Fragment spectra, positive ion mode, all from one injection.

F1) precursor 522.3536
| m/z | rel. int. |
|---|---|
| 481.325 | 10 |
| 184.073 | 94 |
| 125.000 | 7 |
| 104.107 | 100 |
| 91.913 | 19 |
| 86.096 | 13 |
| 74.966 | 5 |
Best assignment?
Level 3: LPC 18:1 | C26H52NO7P | [M+H]+. The chain is known only by its carbons and double bonds. Observed at 383 s.
Fragment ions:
- 184.073 = C5H15NO4P+
- 125.000 = C2H6O4P+
- 104.107 = C5H14NO+
- 86.096 = C5H12N+

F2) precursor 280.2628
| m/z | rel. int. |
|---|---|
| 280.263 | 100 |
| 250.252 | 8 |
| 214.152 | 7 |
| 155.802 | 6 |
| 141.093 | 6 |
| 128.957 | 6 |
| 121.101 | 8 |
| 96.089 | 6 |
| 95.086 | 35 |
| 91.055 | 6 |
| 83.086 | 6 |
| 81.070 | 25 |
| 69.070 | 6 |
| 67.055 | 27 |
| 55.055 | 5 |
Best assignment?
Composition C18H34NO+; not identified further. Confidence 0.98. Observed at 339 s.
Fragment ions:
- 280.263 = C18H34NO+ (precursor)
- 250.252 = C17H32N+ (CH2O lost)
- 121.101 = C9H13+
- 95.086 = C7H11+
- 91.055 = C7H7+
- 83.086 = C6H11+
- 81.070 = C6H9+
- 69.070 = C5H9+
- 67.055 = C5H7+
- 55.055 = C4H7+

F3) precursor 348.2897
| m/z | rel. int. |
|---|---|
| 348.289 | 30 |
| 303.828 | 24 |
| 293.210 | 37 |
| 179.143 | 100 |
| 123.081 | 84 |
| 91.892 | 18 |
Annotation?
Composition C22H38NO2+; not identified further. Confidence 0.97. Observed at 421 s.
Fragment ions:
- 348.289 = C22H38NO2+ (precursor)
- 179.143 = C12H19O+
- 123.081 = C8H11O+

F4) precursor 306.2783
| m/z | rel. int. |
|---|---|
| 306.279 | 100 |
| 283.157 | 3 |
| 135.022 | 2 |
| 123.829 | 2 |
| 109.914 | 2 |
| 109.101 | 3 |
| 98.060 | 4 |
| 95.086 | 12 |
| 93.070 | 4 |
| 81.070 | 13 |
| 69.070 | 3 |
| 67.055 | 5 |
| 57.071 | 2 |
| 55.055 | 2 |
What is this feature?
Best ion formula, uncertain: C20H36NO+. Confidence 0.80. Observed at 417 s.
Fragment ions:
- 306.279 = C20H36NO+ (precursor)
- 109.101 = C8H13+
- 98.060 = C5H8NO+
- 95.086 = C7H11+
- 93.070 = C7H9+
- 81.070 = C6H9+
- 69.070 = C5H9+
- 67.055 = C5H7+
- 57.071 = C4H9+
- 55.055 = C4H7+

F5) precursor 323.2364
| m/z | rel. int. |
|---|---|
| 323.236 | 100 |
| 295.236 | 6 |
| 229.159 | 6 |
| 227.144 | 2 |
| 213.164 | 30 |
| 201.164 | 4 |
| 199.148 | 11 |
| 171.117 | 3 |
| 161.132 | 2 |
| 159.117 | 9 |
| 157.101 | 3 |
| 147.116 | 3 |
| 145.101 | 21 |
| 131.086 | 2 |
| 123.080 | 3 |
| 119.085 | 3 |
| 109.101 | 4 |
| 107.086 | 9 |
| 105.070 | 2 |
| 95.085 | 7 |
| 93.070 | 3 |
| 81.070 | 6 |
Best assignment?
Composition C23H31O+; not identified further. Confidence 0.97. Observed at 265 s.
Fragment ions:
- 323.236 = C23H31O+ (precursor)
- 229.159 = C16H21O+ (C7H10 lost)
- 227.144 = C16H19O+ (C7H12 lost)
- 213.164 = C16H21+
- 201.164 = C15H21+
- 199.148 = C15H19+
- 171.117 = C13H15+
- 161.132 = C12H17+
- 159.117 = C12H15+
- 157.101 = C12H13+
- 147.116 = C11H15+
- 145.101 = C11H13+
- 131.086 = C10H11+
- 123.080 = C8H11O+
- 119.085 = C9H11+
- 109.101 = C8H13+
- 107.086 = C8H11+
- 105.070 = C8H9+
- 95.085 = C7H11+
- 93.070 = C7H9+
- 81.070 = C6H9+

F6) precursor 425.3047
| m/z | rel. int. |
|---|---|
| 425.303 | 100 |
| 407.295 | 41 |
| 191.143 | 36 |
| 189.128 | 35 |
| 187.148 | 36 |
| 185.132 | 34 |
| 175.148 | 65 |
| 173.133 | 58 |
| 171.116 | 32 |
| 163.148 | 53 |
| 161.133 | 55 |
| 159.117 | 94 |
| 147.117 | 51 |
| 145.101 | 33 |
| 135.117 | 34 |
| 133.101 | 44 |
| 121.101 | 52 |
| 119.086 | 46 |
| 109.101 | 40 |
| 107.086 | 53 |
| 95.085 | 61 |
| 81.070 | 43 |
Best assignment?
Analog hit: 3-Hydroxy-11-ursen-28,13-olide | CC1CCC23CCC4(C)C5(C)CCC6C(C)(C)C(O)CCC6(C)C5C=CC4(OC2=O)C3C1C | [M+H]+ | delta -30.0470 | -C2H6. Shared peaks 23, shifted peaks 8. Ion C28H41O3+, neutral C28H40O3. The formula is firmer than the structure. Observed at 293 s.
Fragment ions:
- 425.303 = C28H41O3+ (precursor)
- 407.295 = C28H39O2+ (H2O lost)
- 191.143 = C13H19O+
- 187.148 = C14H19+
- 185.132 = C14H17+
- 175.148 = C13H19+
- 173.133 = C13H17+
- 171.116 = C13H15+
- 163.148 = C12H19+
- 161.133 = C12H17+
- 159.117 = C12H15+
- 147.117 = C11H15+
- 145.101 = C11H13+
- 135.117 = C10H15+
- 133.101 = C10H13+
- 121.101 = C9H13+
- 119.086 = C9H11+
- 109.101 = C8H13+
- 107.086 = C8H11+
- 95.085 = C7H11+
- 81.070 = C6H9+

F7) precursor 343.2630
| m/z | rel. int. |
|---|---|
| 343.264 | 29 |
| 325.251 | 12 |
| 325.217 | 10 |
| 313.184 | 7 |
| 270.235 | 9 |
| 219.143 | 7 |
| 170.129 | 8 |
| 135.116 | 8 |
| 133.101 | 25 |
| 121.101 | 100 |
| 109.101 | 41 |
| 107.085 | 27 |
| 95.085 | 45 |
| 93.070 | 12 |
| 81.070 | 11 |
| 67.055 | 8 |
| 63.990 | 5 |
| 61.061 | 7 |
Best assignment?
Best ion formula, uncertain: C23H35O2+. Confidence 0.69. Observed at 378 s.
Fragment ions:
- 343.264 = C23H35O2+ (precursor)
- 325.251 = C23H33O+ (H2O lost)
- 135.116 = C10H15+
- 133.101 = C10H13+
- 121.101 = C9H13+
- 109.101 = C8H13+
- 107.085 = C8H11+
- 95.085 = C7H11+
- 93.070 = C7H9+
- 81.070 = C6H9+
- 67.055 = C5H7+

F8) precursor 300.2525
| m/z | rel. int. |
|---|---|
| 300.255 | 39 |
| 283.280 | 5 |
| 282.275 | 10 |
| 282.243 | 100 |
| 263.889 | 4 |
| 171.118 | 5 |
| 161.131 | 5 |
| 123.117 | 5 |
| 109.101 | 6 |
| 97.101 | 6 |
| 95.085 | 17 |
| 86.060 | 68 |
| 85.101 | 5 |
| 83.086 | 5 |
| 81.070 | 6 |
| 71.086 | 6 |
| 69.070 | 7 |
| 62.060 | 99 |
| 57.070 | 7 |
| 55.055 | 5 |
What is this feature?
C17H34NO3+; most likely C17H33NO3 as [M+H]+. No structure assigned. Confidence 0.85. Observed at 369 s.
Fragment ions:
- 300.255 = C17H34NO3+ (precursor)
- 282.243 = C17H32NO2+ (H2O lost)
- 123.117 = C9H15+
- 109.101 = C8H13+
- 97.101 = C7H13+
- 95.085 = C7H11+
- 86.060 = C4H8NO+
- 85.101 = C6H13+
- 83.086 = C6H11+
- 81.070 = C6H9+
- 71.086 = C5H11+
- 69.070 = C5H9+
- 62.060 = C2H8NO+
- 57.070 = C4H9+
- 55.055 = C4H7+
Chance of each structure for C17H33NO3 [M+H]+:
- CCCCCCCCCCCCC(=O)CC(=O)NCCO (in silico) 0.06
- 2-[methyl(tetradecanoyl)amino]acetic acid, CCCCCCCCCCCCCC(=O)N(C)CC(=O)O 0.03
- CCCCC(=O)CCCCCCCCCC(=O)NCCO (in silico) 0.03
- other 0.88

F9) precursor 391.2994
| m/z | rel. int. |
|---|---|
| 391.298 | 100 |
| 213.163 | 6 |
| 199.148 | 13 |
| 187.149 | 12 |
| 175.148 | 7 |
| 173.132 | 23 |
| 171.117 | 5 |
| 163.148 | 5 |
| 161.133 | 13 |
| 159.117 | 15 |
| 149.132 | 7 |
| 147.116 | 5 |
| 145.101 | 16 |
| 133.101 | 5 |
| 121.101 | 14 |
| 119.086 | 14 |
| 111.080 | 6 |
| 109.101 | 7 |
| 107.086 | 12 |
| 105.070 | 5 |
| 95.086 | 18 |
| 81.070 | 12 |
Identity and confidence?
Best ion formula, uncertain: C28H39O+. Confidence 0.72. Observed at 369 s.
Fragment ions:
- 391.298 = C28H39O+ (precursor)
- 213.163 = C16H21+
- 199.148 = C15H19+
- 187.149 = C14H19+
- 175.148 = C13H19+
- 173.132 = C13H17+
- 171.117 = C13H15+
- 163.148 = C12H19+
- 161.133 = C12H17+
- 159.117 = C12H15+
- 149.132 = C11H17+
- 147.116 = C11H15+
- 145.101 = C11H13+
- 133.101 = C10H13+
- 121.101 = C9H13+
- 119.086 = C9H11+
- 111.080 = C7H11O+
- 109.101 = C8H13+
- 107.086 = C8H11+
- 105.070 = C8H9+
- 95.086 = C7H11+
- 81.070 = C6H9+

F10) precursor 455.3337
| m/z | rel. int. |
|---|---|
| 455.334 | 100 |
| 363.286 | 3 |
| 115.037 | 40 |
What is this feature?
C24H48NaO6+; most likely C24H48O6 as [M+Na]+. No structure assigned. Class: Fatty Acyls. Confidence 1.00. Observed at 419 s.
Fragment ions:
- 455.334 = C24H48NaO6+ (precursor)
- 363.286 = C21H40NaO3+ (C3H8O3 lost)
- 115.037 = C3H8NaO3+

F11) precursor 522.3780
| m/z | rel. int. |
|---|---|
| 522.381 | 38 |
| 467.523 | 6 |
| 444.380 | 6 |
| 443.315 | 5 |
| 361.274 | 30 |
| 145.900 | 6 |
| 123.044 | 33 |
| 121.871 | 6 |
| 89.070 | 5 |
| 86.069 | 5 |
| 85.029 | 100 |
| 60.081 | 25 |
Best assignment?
C30H52NO6+; most likely C30H51NO6 as [M+H]+. No structure assigned. Confidence 0.94. Observed at 347 s.
Fragment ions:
- 522.381 = C30H52NO6+ (precursor)
- 443.315 = C28H43O4+ (C2H9NO2 lost)
- 361.274 = C23H37O3+
- 123.044 = C7H7O2+
- 85.029 = C4H5O2+
- 60.081 = C3H10N+
Chance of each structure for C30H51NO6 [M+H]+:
- C[N+](C)(C)CC(CC(=O)[O-])OC(=O)CCCCCCCCCCCCCCCCc1cc(O)cc(O)c1 (in silico) 0.18
- CC(CCCCCCCCCCCCCCc1cc(O)cc(O)c1)C(=O)OC(CC(=O)[O-])C[N+](C)(C)C (in silico) 0.03
- other 0.79

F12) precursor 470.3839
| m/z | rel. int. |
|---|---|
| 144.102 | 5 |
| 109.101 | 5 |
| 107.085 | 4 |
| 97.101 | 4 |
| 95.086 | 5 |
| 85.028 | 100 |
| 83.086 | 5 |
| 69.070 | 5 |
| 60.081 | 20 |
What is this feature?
Fragments are those of a acylcarnitine. Mass fits CAR 20:1;O, C27H51NO5, as [M+H]+. Only the carbons, unsaturation and extra oxygens of the chain are known. Observed at 350 s.
Fragment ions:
- 144.102 = C7H14NO2+
- 109.101 = C8H13+
- 107.085 = C8H11+
- 97.101 = C7H13+
- 95.086 = C7H11+
- 85.028 = C4H5O2+
- 83.086 = C6H11+
- 69.070 = C5H9+
- 60.081 = C3H10N+

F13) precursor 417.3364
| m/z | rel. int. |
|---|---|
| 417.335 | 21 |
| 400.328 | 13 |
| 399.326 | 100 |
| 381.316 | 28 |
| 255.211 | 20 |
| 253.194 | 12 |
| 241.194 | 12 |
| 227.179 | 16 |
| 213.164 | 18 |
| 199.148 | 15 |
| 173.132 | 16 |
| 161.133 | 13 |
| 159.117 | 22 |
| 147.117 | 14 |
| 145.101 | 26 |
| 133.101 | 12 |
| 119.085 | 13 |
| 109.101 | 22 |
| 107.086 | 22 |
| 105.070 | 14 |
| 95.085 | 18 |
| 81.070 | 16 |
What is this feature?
Composition C27H45O3+; not identified further. Class: Steroids and steroid derivatives. Confidence 1.00. Observed at 264 s.
Fragment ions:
- 417.335 = C27H45O3+ (precursor)
- 399.326 = C27H43O2+ (H2O lost)
- 381.316 = C27H41O+ (2 H2O lost)
- 255.211 = C19H27+
- 241.194 = C18H25+
- 227.179 = C17H23+
- 213.164 = C16H21+
- 199.148 = C15H19+
- 173.132 = C13H17+
- 161.133 = C12H17+
- 159.117 = C12H15+
- 147.117 = C11H15+
- 145.101 = C11H13+
- 133.101 = C10H13+
- 119.085 = C9H11+
- 109.101 = C8H13+
- 107.086 = C8H11+
- 105.070 = C8H9+
- 95.085 = C7H11+
- 81.070 = C6H9+

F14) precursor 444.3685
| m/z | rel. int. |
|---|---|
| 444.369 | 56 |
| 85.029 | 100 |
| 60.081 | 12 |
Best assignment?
Level 3: CAR 18:0;O | C25H49NO5 | [M+H]+. Observed at 335 s.
Fragment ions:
- 444.369 = C25H50NO5+ (precursor)
- 85.029 = C4H5O2+
- 60.081 = C3H10N+

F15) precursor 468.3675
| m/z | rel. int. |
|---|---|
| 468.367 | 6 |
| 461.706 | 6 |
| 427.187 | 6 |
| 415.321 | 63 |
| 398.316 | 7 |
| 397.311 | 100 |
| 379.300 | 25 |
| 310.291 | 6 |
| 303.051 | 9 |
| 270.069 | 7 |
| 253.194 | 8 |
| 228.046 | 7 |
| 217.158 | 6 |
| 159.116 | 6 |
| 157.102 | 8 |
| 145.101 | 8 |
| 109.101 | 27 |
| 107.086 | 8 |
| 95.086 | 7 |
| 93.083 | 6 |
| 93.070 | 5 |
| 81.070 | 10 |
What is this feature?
Tentative: trihydroxycholestanoic acid (C27H46O5, [M+NH4]+), C1CC2C3C(O)CC4CC(O)CCC4(C)C3CC(O)C2(C)C1C(C)CCCC(C)C(=O)O, or a close isomer. Compound class: Lipids and lipid-like molecules > Steroids and steroid derivatives. Observed at 260 s.
Fragment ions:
- 468.367 = C27H50NO5+ (precursor)
- 415.321 = C27H43O3+ (2 H2O + NH3 lost)
- 397.311 = C27H41O2+ (H9NO3 lost)
- 379.300 = C27H39O+ (H11NO4 lost)
- 253.194 = C19H25+
- 159.116 = C12H15+
- 157.102 = C12H13+
- 145.101 = C11H13+
- 109.101 = C8H13+
- 107.086 = C8H11+
- 95.086 = C7H11+
- 93.070 = C7H9+
- 81.070 = C6H9+

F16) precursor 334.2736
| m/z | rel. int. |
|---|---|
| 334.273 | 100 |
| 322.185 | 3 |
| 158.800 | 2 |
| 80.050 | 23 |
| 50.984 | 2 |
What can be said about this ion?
Composition C21H36NO2+; not identified further. Confidence 0.98. Observed at 301 s.
Fragment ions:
- 334.273 = C21H36NO2+ (precursor)
- 80.050 = C5H6N+

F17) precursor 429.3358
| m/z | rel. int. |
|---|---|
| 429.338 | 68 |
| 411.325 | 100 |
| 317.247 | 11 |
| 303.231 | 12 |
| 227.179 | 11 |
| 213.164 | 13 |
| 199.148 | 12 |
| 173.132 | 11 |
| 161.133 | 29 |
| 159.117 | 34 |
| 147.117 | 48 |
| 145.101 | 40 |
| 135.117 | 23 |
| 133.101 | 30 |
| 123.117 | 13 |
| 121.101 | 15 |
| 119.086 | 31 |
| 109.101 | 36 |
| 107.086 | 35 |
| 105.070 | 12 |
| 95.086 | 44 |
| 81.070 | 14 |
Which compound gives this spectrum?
Composition C28H45O3+; not identified further. Class: Steroids and steroid derivatives. Confidence 1.00. Observed at 358 s.
Fragment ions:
- 429.338 = C28H45O3+ (precursor)
- 411.325 = C28H43O2+ (H2O lost)
- 317.247 = C21H33O2+
- 303.231 = C20H31O2+
- 227.179 = C17H23+
- 213.164 = C16H21+
- 199.148 = C15H19+
- 173.132 = C13H17+
- 161.133 = C12H17+
- 159.117 = C12H15+
- 147.117 = C11H15+
- 145.101 = C11H13+
- 135.117 = C10H15+
- 133.101 = C10H13+
- 123.117 = C9H15+
- 121.101 = C9H13+
- 119.086 = C9H11+
- 109.101 = C8H13+
- 107.086 = C8H11+
- 105.070 = C8H9+
- 95.086 = C7H11+
- 81.070 = C6H9+

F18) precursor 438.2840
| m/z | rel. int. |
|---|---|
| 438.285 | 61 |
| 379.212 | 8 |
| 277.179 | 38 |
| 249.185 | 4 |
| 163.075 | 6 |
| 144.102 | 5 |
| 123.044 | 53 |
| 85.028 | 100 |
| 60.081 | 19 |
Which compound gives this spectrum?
Level 3: CAR 17:4;O2 | C24H39NO6 | [M+H]+. The places of the oxygens and of any double bond are not determined. Observed at 259 s.
Fragment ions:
- 438.285 = C24H40NO6+ (precursor)
- 379.212 = C21H31O6+ (C3H9N lost)
- 277.179 = C17H25O3+
- 249.185 = C16H25O2+
- 163.075 = C10H11O2+
- 144.102 = C7H14NO2+
- 123.044 = C7H7O2+
- 85.028 = C4H5O2+
- 60.081 = C3H10N+

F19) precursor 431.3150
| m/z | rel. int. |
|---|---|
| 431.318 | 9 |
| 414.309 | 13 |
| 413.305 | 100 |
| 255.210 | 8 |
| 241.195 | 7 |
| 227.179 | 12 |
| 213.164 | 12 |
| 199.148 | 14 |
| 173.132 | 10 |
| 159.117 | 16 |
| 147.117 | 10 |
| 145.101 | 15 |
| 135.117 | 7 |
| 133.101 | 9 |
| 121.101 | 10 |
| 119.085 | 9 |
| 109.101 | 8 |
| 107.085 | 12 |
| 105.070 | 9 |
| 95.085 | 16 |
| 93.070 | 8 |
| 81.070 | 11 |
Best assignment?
[M+H-2H2O]+ of C27H46O6; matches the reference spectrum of CC(CCCC(CO)C(=O)O)C1CCC2C3C(O)CC4CC(O)CCC4(C)C3CC(O)C12C. Observed at 264 s.
Fragment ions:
- 431.318 = C27H43O4+ (precursor)
- 413.305 = C27H41O3+ (H2O lost)
- 255.210 = C19H27+
- 241.195 = C18H25+
- 227.179 = C17H23+
- 213.164 = C16H21+
- 199.148 = C15H19+
- 173.132 = C13H17+
- 159.117 = C12H15+
- 147.117 = C11H15+
- 145.101 = C11H13+
- 135.117 = C10H15+
- 133.101 = C10H13+
- 121.101 = C9H13+
- 119.085 = C9H11+
- 109.101 = C8H13+
- 107.085 = C8H11+
- 105.070 = C8H9+
- 95.085 = C7H11+

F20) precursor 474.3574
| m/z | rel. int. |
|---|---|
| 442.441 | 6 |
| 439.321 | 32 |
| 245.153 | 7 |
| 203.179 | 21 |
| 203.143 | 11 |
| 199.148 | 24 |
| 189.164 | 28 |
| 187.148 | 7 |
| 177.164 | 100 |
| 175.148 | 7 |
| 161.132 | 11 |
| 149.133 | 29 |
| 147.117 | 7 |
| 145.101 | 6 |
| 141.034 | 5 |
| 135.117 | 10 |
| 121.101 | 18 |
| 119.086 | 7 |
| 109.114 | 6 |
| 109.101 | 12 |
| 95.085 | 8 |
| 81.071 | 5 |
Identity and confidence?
C29H48NO4+; most likely C29H44O4 as [M+NH4]+. No structure assigned. Confidence 0.95. Observed at 421 s.
Fragment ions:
- 439.321 = C29H43O3+ (H2O + NH3 lost)
- 245.153 = C16H21O2+
- 203.179 = C15H23+
- 203.143 = C14H19O+
- 199.148 = C15H19+
- 189.164 = C14H21+
- 187.148 = C14H19+
- 177.164 = C13H21+
- 175.148 = C13H19+
- 161.132 = C12H17+
- 149.133 = C11H17+
- 147.117 = C11H15+
- 145.101 = C11H13+
- 135.117 = C10H15+
- 121.101 = C9H13+
- 119.086 = C9H11+
- 109.101 = C8H13+
- 95.085 = C7H11+
- 81.071 = C6H9+
Chance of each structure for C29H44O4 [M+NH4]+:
- CC(C)=CCCC1=C2C(CC3(C)C2CC(O)C2C4(C)CCC(O)C(C)C4CCC23C)OC1=O 0.18
- CC12CCC(C(=O)O)CC1C1=CC(=O)C3C4(C)CCC(O)C(C)(C)C4CCC3(C)C1(C)CC2 0.05
- other 0.77

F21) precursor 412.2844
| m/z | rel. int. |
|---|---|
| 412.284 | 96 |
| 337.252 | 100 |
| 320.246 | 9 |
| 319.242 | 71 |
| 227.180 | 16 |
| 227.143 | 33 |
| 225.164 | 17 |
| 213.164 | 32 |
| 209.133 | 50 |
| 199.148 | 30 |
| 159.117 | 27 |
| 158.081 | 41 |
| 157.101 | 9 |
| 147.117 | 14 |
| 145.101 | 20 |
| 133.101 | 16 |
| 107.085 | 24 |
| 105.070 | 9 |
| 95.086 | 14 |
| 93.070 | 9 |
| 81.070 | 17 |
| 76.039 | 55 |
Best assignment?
Composition C26H38NO3+; not identified further. Class: Steroids and steroid derivatives. Confidence 0.99. Observed at 239 s.
Fragment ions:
- 412.284 = C26H38NO3+ (precursor)
- 337.252 = C24H33O+ (C2H5NO2 lost)
- 319.242 = C24H31+ (C2H7NO3 lost)
- 227.180 = C17H23+
- 227.143 = C16H19O+
- 225.164 = C17H21+
- 213.164 = C16H21+
- 209.133 = C16H17+
- 199.148 = C15H19+
- 159.117 = C12H15+
- 158.081 = C7H12NO3+
- 157.101 = C12H13+
- 147.117 = C11H15+
- 145.101 = C11H13+
- 133.101 = C10H13+
- 107.085 = C8H11+
- 105.070 = C8H9+
- 95.086 = C7H11+
- 93.070 = C7H9+
- 81.070 = C6H9+
- 76.039 = C2H6NO2+

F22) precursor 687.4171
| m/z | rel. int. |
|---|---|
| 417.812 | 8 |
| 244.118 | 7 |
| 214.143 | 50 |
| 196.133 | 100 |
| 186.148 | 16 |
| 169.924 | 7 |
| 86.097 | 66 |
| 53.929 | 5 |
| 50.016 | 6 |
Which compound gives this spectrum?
C33H59N4O11+; most likely C33H55N3O11 as [M+NH4]+. No structure assigned. Class: Peptidomimetics. Confidence 0.91. Observed at 363 s.
Fragment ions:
- 244.118 = C11H18NO5+
- 214.143 = C11H20NO3+
- 196.133 = C11H18NO2+
- 186.148 = C10H20NO2+
- 86.097 = C5H12N+
Chance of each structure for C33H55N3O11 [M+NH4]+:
- CC(C)C1OC(=O)C(C(C)C)N(C)C(=O)C(C(C)C)OC(=O)C(C(C)C(=O)O)N(C)C(=O)C(C(C)C)OC(=O)C(C(C)C)N(C)C1=O (in silico) 0.20
- CC(C)C1OC(=O)C(C(C)C)N(C)C(=O)C(C(C)C)OC(=O)C(C(C)C)N(C)C(=O)C(C(C)C(=O)O)OC(=O)C(C(C)C)N(C)C1=O (in silico) 0.03
- other 0.77

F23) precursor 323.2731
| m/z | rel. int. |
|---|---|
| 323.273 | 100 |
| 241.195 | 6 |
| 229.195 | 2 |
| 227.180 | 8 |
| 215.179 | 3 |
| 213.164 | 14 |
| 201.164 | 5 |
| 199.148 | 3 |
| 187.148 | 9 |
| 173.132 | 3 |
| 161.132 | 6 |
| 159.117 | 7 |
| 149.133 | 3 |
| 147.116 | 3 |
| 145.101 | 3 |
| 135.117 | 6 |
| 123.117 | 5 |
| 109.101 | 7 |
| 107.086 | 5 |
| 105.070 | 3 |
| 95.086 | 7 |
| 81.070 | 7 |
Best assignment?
Composition C24H35+; not identified further. Confidence 0.94. Observed at 403 s.
Fragment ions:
- 323.273 = C24H35+ (precursor)
- 241.195 = C18H25+ (C6H10 lost)
- 229.195 = C17H25+ (C7H10 lost)
- 227.180 = C17H23+ (C7H12 lost)
- 215.179 = C16H23+
- 213.164 = C16H21+
- 201.164 = C15H21+
- 199.148 = C15H19+
- 187.148 = C14H19+
- 173.132 = C13H17+
- 161.132 = C12H17+
- 159.117 = C12H15+
- 149.133 = C11H17+
- 147.116 = C11H15+
- 145.101 = C11H13+
- 135.117 = C10H15+
- 123.117 = C9H15+
- 109.101 = C8H13+
- 107.086 = C8H11+
- 105.070 = C8H9+
- 95.086 = C7H11+
- 81.070 = C6H9+

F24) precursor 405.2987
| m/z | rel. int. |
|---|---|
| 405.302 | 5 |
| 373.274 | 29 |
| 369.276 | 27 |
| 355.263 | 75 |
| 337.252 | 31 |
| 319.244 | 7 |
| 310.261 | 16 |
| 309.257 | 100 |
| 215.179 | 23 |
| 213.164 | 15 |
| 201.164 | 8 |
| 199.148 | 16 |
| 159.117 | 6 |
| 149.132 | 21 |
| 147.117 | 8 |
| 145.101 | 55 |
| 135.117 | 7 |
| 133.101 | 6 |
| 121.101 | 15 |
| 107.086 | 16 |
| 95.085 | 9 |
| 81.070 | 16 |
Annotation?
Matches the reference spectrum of methyl (3alpha)-3-hydroxy-12-oxocholan-24-oate. Formula C25H40O4, ion [M+H]+, structure COC(=O)CCC(C)C1CCC2C3CCC4CC(O)CCC4(C)C3CC(=O)C12C. Compound class: Lipids and lipid-like molecules > Steroids and steroid derivatives. Observed at 383 s.
Fragment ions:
- 405.302 = C25H41O4+ (precursor)
- 373.274 = C24H37O3+ (CH4O lost)
- 355.263 = C24H35O2+ (CH6O2 lost)
- 337.252 = C24H33O+ (CH8O3 lost)
- 309.257 = C23H33+ (C2H8O4 lost)
- 215.179 = C16H23+
- 213.164 = C16H21+
- 201.164 = C15H21+
- 199.148 = C15H19+
- 159.117 = C12H15+
- 149.132 = C11H17+
- 147.117 = C11H15+
- 145.101 = C11H13+
- 135.117 = C10H15+
- 133.101 = C10H13+
- 121.101 = C9H13+
- 107.086 = C8H11+
- 95.085 = C7H11+
- 81.070 = C6H9+

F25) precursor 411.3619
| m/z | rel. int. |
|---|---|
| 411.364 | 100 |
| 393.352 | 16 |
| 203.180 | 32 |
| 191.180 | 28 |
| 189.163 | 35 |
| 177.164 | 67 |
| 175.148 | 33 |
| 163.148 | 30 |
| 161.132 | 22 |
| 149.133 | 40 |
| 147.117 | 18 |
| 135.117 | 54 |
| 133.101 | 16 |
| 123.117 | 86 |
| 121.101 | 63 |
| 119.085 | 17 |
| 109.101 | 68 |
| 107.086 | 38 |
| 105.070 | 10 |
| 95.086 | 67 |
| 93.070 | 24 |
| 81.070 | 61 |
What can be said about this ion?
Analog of 17(21)-Hopen-6-one (CC(C)C1=C2CCC3(C)C(CCC4C5(C)CCCC(C)(C)C5C(=O)CC43C)C2(C)CC1); mass difference -14.0157, -CH2. (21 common, 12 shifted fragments) That gives C29H46O ([M+H]+). Likely change: one CH2 fewer (demethylated form or lower homolog). Treat the relationship as a lead only. Observed at 425 s.
Fragment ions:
- 411.364 = C29H47O+ (precursor)
- 393.352 = C29H45+ (H2O lost)
- 203.180 = C15H23+
- 191.180 = C14H23+
- 189.163 = C14H21+
- 177.164 = C13H21+
- 175.148 = C13H19+
- 163.148 = C12H19+
- 161.132 = C12H17+
- 149.133 = C11H17+
- 147.117 = C11H15+
- 135.117 = C10H15+
- 133.101 = C10H13+
- 123.117 = C9H15+
- 121.101 = C9H13+
- 119.085 = C9H11+
- 109.101 = C8H13+
- 107.086 = C8H11+
- 105.070 = C8H9+
- 95.086 = C7H11+
- 93.070 = C7H9+
- 81.070 = C6H9+

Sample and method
Species: Mus musculus
Acquired on: Q Exactive
Study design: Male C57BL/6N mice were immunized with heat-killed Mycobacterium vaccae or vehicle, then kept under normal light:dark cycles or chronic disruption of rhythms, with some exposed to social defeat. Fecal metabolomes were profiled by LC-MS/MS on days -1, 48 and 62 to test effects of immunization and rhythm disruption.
Sample metadata: material: feces; setting: chronic disruption of rhythms; strain: C57BL/6N; treatment: heat-killed Mycobacterium vaccae immunization (vs vehicle); method: C18 reverse phase, positive mode, Q Exactive; social defeat: SHC; latitude and longitude as deposited: 40.10 N, 107.25 W; time: day 48
Project: ONR Primary - Stool
